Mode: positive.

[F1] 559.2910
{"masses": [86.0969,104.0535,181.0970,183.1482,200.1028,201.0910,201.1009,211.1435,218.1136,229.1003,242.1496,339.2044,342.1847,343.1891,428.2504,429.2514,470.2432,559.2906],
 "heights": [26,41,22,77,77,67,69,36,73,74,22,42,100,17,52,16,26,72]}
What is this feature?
Ion C24H43N6O7S+, likely [M+H]+ of C24H42N6O7S; structure open. Class: Polypeptides. Elutes at 3.3 min.
Structure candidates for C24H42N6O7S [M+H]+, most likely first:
  CCC(C)C(NC(=O)C1CCCN1C(=O)C(N)CCSC)C(=O)NC(CCC(N)=O)C(=O)NC(C)C(=O)O, p=29%
  CSCCC(N)C(=O)N1CCCC1C(=O)NC(CC(C)C)C(=O)NC(CCC(N)=O)C(=O)NC(C)C(=O)O (in silico), p=5%
  not listed, p=66%
Assigned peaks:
  86.0969 C5H12N+
  104.0535 C4H10NS+
  181.0970 C9H13N2O2+
  183.1482 C10H19N2O+
  200.1028 C8H14N3O3+
  201.1009 C12H13N2O+
  211.1435 C11H19N2O2+
  218.1136 C8H16N3O4+
  242.1496 C11H20N3O3+
  559.2906 C24H43N6O7S+ precursor

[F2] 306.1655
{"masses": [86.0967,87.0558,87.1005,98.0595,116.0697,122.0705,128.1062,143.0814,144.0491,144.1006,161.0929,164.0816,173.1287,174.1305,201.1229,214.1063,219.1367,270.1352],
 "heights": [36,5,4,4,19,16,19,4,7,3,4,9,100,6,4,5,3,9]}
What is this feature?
Ion C12H24N3O6+, likely [M+H]+ of C12H23N3O6; structure open. Elutes at 0.4 min.
Structure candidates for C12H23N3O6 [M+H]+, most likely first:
  Ser-Leu-Ser, CC(C)CC(NC(=O)C(N)CO)C(=O)NC(CO)C(=O)O, p=17%
  Leu-Ser-Ser, CC(C)CC(N)C(=O)NC(CO)C(=O)NC(CO)C(=O)O, p=3%
  not listed, p=80%
Assigned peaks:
  86.0967 C5H12N+
  87.0558 C3H7N2O+
  98.0595 C5H8NO+
  116.0697 C5H10NO2+ loss of C7H14N2O4
  122.0705 C6H8N3+ loss of C6H16O6
  128.1062 C7H14NO+ loss of C5H10N2O5
  143.0814 C6H11N2O2+ loss of C6H13NO4
  164.0816 C8H10N3O+ loss of C4H14O5
  173.1287 C8H17N2O2+ loss of C4H7NO4
  201.1229 C9H17N2O3+ loss of C3H7NO3
  214.1063 C10H16NO4+ loss of C2H8N2O2

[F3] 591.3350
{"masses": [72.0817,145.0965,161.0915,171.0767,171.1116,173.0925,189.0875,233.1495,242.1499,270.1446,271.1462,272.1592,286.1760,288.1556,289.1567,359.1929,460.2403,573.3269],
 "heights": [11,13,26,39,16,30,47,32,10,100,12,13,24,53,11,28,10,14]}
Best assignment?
Ion C25H47N6O10+, likely [M+H]+ of C25H46N6O10; structure open. Elutes at 3.4 min.
Assigned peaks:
  145.0965 C6H13N2O2+
  161.0915 C6H13N2O3+
  171.0767 C7H11N2O3+
  171.1116 C8H15N2O2+
  173.0925 C7H13N2O3+
  189.0875 C8H9N6+
  242.1499 C11H20N3O3+
  270.1446 C12H20N3O4+
  272.1592 C12H22N3O4+
  286.1760 C13H24N3O4+
  288.1556 C12H22N3O5+

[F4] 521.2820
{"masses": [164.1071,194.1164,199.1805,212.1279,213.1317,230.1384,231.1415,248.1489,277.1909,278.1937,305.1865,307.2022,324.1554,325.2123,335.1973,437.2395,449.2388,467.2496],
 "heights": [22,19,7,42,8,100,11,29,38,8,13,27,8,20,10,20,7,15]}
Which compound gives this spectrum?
Ion C22H41N4O10+, likely [M+H]+ of C22H40N4O10; structure open. Elutes at 0.9 min.
Assigned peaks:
  164.1071 C10H14NO+
  194.1164 C11H16NO2+
  199.1805 C11H23N2O+
  212.1279 C11H18NO3+
  230.1384 C11H20NO4+
  248.1489 C11H22NO5+
  277.1909 C16H25N2O2+
  307.2022 C17H27N2O3+
  325.2123 C17H29N2O4+ loss of C5H12N2O6
  437.2395 C21H33N4O6+ loss of CH8O4
  467.2496 C22H35N4O7+ loss of 3 H2O

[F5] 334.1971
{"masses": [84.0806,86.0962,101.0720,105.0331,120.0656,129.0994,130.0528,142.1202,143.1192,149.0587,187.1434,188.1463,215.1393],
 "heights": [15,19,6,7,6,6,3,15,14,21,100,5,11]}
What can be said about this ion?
Ion C14H28N3O6+, likely [M+H]+ of C14H27N3O6; structure open. Class: Polypeptides. Elutes at 0.5 min.
Structure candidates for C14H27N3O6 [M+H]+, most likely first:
  Thr-Leu-Thr, CC(C)CC(NC(=O)C(N)C(C)O)C(=O)NC(C(=O)O)C(C)O, p=19%
  Thr-Ile-Thr, CCC(C)C(NC(=O)C(N)C(C)O)C(=O)NC(C(=O)O)C(C)O, p=11%
  not listed, p=70%
Assigned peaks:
  84.0806 C5H10N+
  86.0962 C5H12N+
  105.0331 C7H5O+
  120.0656 C4H10NO3+
  149.0587 C9H9O2+ loss of C5H19N3O4
  187.1434 C9H19N2O2+ loss of C5H9NO4
  215.1393 C10H19N2O3+ loss of C4H9NO3

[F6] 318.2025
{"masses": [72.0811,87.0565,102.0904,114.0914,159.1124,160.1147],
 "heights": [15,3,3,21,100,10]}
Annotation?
Ion C14H28N3O5+, likely [M+H]+ of C14H27N3O5; structure open. Elutes at 2.5 min.
Structure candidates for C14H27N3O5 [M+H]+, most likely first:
  Ser-Val-Leu, CC(C)CC(NC(=O)C(NC(=O)C(N)CO)C(C)C)C(=O)O, p=15%
  Ser-Val-Ile, CCC(C)C(NC(=O)C(NC(=O)C(N)CO)C(C)C)C(=O)O, p=12%
  not listed, p=73%
Assigned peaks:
  72.0811 C4H10N+
  114.0914 C6H12NO+
  159.1124 C7H15N2O2+ loss of C7H13NO3

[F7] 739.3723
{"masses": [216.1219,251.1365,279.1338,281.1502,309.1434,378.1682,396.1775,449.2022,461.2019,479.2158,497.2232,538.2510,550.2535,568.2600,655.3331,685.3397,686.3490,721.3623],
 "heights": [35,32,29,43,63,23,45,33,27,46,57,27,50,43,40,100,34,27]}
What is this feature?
Best formula C40H47FN8O5 as [M+H]+; not identified further. Elutes at 1.3 min.
Assigned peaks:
  655.3331 C35H43N8O5+ loss of C5H5F
  685.3397 C40H42FN8O2+ loss of 3 H2O
  686.3490 C40H43FN8O2+•
  721.3623 C40H46FN8O4+ loss of H2O

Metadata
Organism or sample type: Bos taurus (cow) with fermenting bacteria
Acquired on: maXis
Study design: Metabolite profiling of commercial and homemade yogurts, milk with yogurt culture, and organic milk from a food metabolomics class project. Samples differ by product type and brand, with a few runs of solvent blanks and standards.
Sample: brand: Kroger; extract: ethanol-water (19:1); method: C18 reverse phase, positive ESI, maXis Impact; material: yogurt
Title: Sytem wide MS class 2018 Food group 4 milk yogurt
Keywords: yogurt, milk, food, GFOP
MassIVE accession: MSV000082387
